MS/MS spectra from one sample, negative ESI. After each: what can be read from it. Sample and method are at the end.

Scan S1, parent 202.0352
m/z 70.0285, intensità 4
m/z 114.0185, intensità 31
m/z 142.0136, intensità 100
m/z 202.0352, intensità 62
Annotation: Ion formula probably C7H8NO6-. Retention time: 463 s. CE 30.
Assigned peaks: 202.0352 precursor; 142.0136 C5H4NO4- (loss of C2H4O2); 114.0185 C4H4NO3- (loss of C3H4O3)

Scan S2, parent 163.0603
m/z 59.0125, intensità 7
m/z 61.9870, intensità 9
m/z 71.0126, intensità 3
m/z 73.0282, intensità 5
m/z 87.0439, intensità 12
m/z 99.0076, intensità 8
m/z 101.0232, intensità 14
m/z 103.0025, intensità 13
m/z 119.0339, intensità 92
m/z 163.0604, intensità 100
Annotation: Ion formula probably C6H11O5-. Retention time: 464 s. CE 30.
Assigned peaks: 163.0604 precursor; 119.0339 C4H7O4- (loss of C2H4O); 103.0025 C3H3O4- (loss of C3H8O); 101.0232 C4H5O3- (loss of C2H6O2); 99.0076 C4H3O3- (loss of C2H8O2); 87.0439 C4H7O2- (loss of C2H4O3); 73.0282 C3H5O2- (loss of C3H6O3); 59.0125 C2H3O2-

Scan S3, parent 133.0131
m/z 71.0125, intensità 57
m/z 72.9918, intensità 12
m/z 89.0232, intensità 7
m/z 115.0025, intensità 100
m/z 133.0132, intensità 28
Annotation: Composition C4H5O5-; not identified further. Retention time: 464 s. CE 30.
Assigned peaks: 133.0132 precursor; 115.0025 C4H3O4- (loss of H2O); 89.0232 C3H5O3- (loss of CO2); 72.9918 C2HO3- (loss of C2H4O2); 71.0125 C3H3O2- (loss of CH2O3)

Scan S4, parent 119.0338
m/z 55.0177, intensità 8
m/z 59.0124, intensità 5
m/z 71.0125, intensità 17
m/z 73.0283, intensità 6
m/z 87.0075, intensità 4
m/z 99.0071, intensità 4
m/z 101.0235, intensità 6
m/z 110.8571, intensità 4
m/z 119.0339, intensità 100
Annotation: Composition C4H7O4-; not identified further. Retention time: 466 s. CE 30.
Assigned peaks: 119.0339 precursor; 101.0235 C4H5O3- (loss of H2O); 87.0075 C3H3O3- (loss of CH4O); 73.0283 C3H5O2- (loss of CH2O2); 71.0125 C3H3O2- (loss of CH4O2); 59.0124 C2H3O2- (loss of C2H4O2); 55.0177 C3H3O- (loss of CH2O2 + H2O)

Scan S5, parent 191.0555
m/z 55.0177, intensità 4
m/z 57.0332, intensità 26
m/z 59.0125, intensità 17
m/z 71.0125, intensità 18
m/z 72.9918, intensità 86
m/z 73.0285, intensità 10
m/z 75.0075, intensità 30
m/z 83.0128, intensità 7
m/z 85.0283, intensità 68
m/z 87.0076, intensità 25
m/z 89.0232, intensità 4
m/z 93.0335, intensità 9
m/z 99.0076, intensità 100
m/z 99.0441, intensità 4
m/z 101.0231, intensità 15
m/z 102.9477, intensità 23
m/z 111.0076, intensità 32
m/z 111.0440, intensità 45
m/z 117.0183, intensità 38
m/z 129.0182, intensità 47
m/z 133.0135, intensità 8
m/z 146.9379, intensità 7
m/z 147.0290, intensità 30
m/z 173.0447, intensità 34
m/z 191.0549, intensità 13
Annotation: Composition C7H11O6-; not identified further. Retention time: 466 s. CE 30.
Assigned peaks: 191.0549 precursor; 173.0447 C7H9O5- (loss of H2O); 147.0290 C5H7O5- (loss of C2H4O); 133.0135 C4H5O5- (loss of C3H6O); 129.0182 C5H5O4- (loss of C2H6O2); 117.0183 C4H5O4- (loss of C3H6O2); 111.0440 C6H7O2- (loss of CH4O4); 111.0076 C5H3O3- (loss of C2H8O3); 101.0231 C4H5O3- (loss of C3H6O3); 99.0441 C5H7O2- (loss of C2H4O4); 99.0076 C4H3O3- (loss of C3H8O3); 93.0335 C6H5O- (loss of CH6O5); 89.0232 C3H5O3-; 87.0076 C3H3O3-; 85.0283 C4H5O2-; 83.0128 C4H3O2-; 75.0075 C2H3O3-; 73.0285 C3H5O2-; 72.9918 C2HO3-; 71.0125 C3H3O2-; 59.0125 C2H3O2-; 57.0332 C3H5O-; 55.0177 C3H3O-

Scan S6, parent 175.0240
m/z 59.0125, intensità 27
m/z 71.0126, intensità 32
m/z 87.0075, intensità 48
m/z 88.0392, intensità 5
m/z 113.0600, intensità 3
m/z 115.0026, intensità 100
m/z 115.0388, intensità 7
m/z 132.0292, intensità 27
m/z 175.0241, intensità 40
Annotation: Ascorbic acid, C6H8O6, [M-H]-, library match (level 2). SMILES O=C1OC(C(O)CO)C(O)=C1O Alternative with the same formula: OCC(O)c1oc(O)c(O)c1O. (Organoheterocyclic compounds / Dihydrofurans). Retention time: 466 s. CE 30.
Assigned peaks: 175.0241 precursor; 115.0026 C4H3O4- (loss of C2H4O2); 87.0075 C3H3O3- (loss of C3H4O3); 71.0126 C3H3O2-; 59.0125 C2H3O2-

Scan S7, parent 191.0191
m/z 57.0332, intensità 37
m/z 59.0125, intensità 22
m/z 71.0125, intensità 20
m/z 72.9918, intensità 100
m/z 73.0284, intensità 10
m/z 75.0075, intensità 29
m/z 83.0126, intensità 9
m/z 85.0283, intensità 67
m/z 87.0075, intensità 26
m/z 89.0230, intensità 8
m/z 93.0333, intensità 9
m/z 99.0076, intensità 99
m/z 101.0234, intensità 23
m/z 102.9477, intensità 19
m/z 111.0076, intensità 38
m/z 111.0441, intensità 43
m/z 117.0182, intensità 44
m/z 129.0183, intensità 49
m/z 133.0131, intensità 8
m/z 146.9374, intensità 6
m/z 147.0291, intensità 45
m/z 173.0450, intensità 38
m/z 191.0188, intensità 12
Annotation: Ion C6H7O7-, likely [M-H]- of C6H8O7; structure open. Retention time: 467 s. CE 30.
Ranked candidates for C6H8O7 [M-H]-: 14% galactaro-1,5-lactone, O=C1OC(C(=O)O)C(O)C(O)C1O; 10% Glucaro-1,4-lactone, O=C1OC(C(O)C(=O)O)C(O)C1O; 4% O=C(O)C(=O)C(O)CC(O)C(=O)O (in silico); 72% none of these
Assigned peaks: 191.0188 precursor; 147.0291 C5H7O5- (loss of CO2); 133.0131 C4H5O5- (loss of C2H2O2); 129.0183 C5H5O4- (loss of CH2O3); 117.0182 C4H5O4- (loss of C2H2O3); 111.0076 C5H3O3- (loss of CH4O4); 101.0234 C4H5O3- (loss of C2H2O4); 99.0076 C4H3O3- (loss of C2H4O4); 89.0230 C3H5O3-; 87.0075 C3H3O3-; 85.0283 C4H5O2-; 83.0126 C4H3O2-; 75.0075 C2H3O3-; 73.0284 C3H5O2-; 72.9918 C2HO3-; 71.0125 C3H3O2-; 59.0125 C2H3O2-; 57.0332 C3H5O-

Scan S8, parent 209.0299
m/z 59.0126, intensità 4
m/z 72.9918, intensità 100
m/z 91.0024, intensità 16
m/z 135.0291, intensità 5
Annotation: Composition C6H9O8-; not identified further. Retention time: 468 s. CE 30.
Assigned peaks: 135.0291 C4H7O5- (loss of C2H2O3); 91.0024 C2H3O4-; 72.9918 C2HO3-

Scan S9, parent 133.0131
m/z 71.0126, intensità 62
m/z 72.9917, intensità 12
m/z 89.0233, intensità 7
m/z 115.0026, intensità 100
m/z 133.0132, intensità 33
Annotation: Composition C4H5O5-; not identified further. Retention time: 468 s. CE 30.
Assigned peaks: 133.0132 precursor; 115.0026 C4H3O4- (loss of H2O); 89.0233 C3H5O3- (loss of CO2); 72.9917 C2HO3- (loss of C2H4O2); 71.0126 C3H3O2- (loss of CH2O3)

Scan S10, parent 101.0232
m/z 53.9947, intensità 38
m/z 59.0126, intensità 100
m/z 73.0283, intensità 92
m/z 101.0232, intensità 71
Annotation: Composition C4H5O3-; not identified further. Retention time: 469 s. CE 30.
Assigned peaks: 101.0232 precursor; 73.0283 C3H5O2- (loss of CO); 59.0126 C2H3O2- (loss of C2H2O)

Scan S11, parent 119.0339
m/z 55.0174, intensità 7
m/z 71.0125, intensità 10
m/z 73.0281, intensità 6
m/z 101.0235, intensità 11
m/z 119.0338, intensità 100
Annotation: Composition C4H7O4-; not identified further. Retention time: 470 s. CE 30.
Assigned peaks: 119.0338 precursor; 101.0235 C4H5O3- (loss of H2O); 73.0281 C3H5O2- (loss of CH2O2); 71.0125 C3H3O2- (loss of CH4O2); 55.0174 C3H3O- (loss of CH2O2 + H2O)

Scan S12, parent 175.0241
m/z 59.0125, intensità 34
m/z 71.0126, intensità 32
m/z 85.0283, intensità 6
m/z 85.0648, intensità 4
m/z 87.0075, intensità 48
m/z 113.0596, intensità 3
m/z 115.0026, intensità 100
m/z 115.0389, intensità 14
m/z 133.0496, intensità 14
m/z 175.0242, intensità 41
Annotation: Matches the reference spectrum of Ascorbic acid. Formula C6H8O6, ion [M-H]-, structure O=C1OC(C(O)CO)C(O)=C1O. The spectrum does not separate it from OCC(O)c1oc(O)c(O)c1O. Retention time: 470 s. CE 30.
Assigned peaks: 175.0242 precursor; 115.0026 C4H3O4- (loss of C2H4O2); 87.0075 C3H3O3- (loss of C3H4O3); 85.0283 C4H5O2- (loss of C2H2O4); 71.0126 C3H3O2-; 59.0125 C2H3O2-

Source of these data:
Source: Arabidopsis thaliana
MS platform: Thermo Q Exactive HF hybrid Orbitrap
Material: plant tissue
Method: HILIC amide, negative mode
Project: Arabidopsis Nit1 knockout metabolomics
